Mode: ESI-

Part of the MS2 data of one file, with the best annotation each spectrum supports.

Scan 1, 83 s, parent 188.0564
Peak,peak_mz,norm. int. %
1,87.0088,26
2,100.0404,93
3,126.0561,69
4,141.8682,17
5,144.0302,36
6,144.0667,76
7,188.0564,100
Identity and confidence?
Fragments: 144.0667 C6H10NO3-, 144.0302 C5H6NO4-, 126.0561 C6H8NO2-, 100.0404 C4H6NO2-. Ion formula C7H10NO5-; adduct and structure open. (p = 1.00)

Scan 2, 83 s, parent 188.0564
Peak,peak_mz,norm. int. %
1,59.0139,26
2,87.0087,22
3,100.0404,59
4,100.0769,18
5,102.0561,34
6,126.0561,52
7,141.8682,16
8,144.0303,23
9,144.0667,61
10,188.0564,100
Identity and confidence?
Assigned ions: 144.0667 C6H10NO3-, 100.0404 C4H6NO2-. Ion formula C7H10NO5-; adduct and structure open. Likely class: Carboxylic acids and derivatives. (p = 1.00)

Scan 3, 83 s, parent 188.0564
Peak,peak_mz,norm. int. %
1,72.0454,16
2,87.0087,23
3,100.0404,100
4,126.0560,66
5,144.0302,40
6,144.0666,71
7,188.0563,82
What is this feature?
Fragment formulas: 144.0666 C6H10NO3-, 126.0560 C6H8NO2-, 100.0404 C4H6NO2-. Ion formula C7H10NO5-; adduct and structure open. (p = 1.00)

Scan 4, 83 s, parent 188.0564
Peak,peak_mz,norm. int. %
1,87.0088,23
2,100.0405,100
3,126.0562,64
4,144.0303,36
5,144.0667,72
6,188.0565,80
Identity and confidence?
Peaks explained: 144.0667 C6H10NO3-, 126.0562 C6H8NO2-, 100.0405 C4H6NO2-. Ion formula C7H10NO5-; adduct and structure open. (p = 1.00)

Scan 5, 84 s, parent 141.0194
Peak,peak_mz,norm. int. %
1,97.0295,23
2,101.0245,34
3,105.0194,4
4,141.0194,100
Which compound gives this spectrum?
C6H5O4-; most likely C6H6O4 as [M-H]-. No structure assigned. (p = 0.91).
Structure candidates for C6H6O4 [M-H]-, most likely first: 2-methylidenecyclopropane-1,1-dicarboxylic acid, C=C1CC1(C(=O)O)C(=O)O (0.26) | 4-hydroxymuconic semialdehyde, O=CC=C(O)C=CC(=O)O (0.07) | something else (0.67)

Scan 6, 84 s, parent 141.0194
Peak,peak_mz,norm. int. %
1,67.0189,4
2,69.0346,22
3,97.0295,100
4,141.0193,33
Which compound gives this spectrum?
Main product ions: 97.0295 C5H5O2-, 69.0346 C4H5O-. Ion formula C6H5O4-; adduct and structure open. (p = 1.00)

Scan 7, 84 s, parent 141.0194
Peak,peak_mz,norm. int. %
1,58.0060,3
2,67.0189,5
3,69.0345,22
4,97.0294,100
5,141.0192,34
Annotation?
Fragments: 97.0294 C5H5O2-, 69.0345 C4H5O-, 67.0189 C4H3O-. Ion formula C6H5O4-; adduct and structure open. (p = 1.00)

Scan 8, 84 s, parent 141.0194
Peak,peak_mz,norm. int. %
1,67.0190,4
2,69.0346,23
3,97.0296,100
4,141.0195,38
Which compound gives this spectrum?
Main product ions: 97.0296 C5H5O2-, 69.0346 C4H5O-, 67.0190 C4H3O-. Ion formula C6H5O4-; adduct and structure open. (p = 1.00)
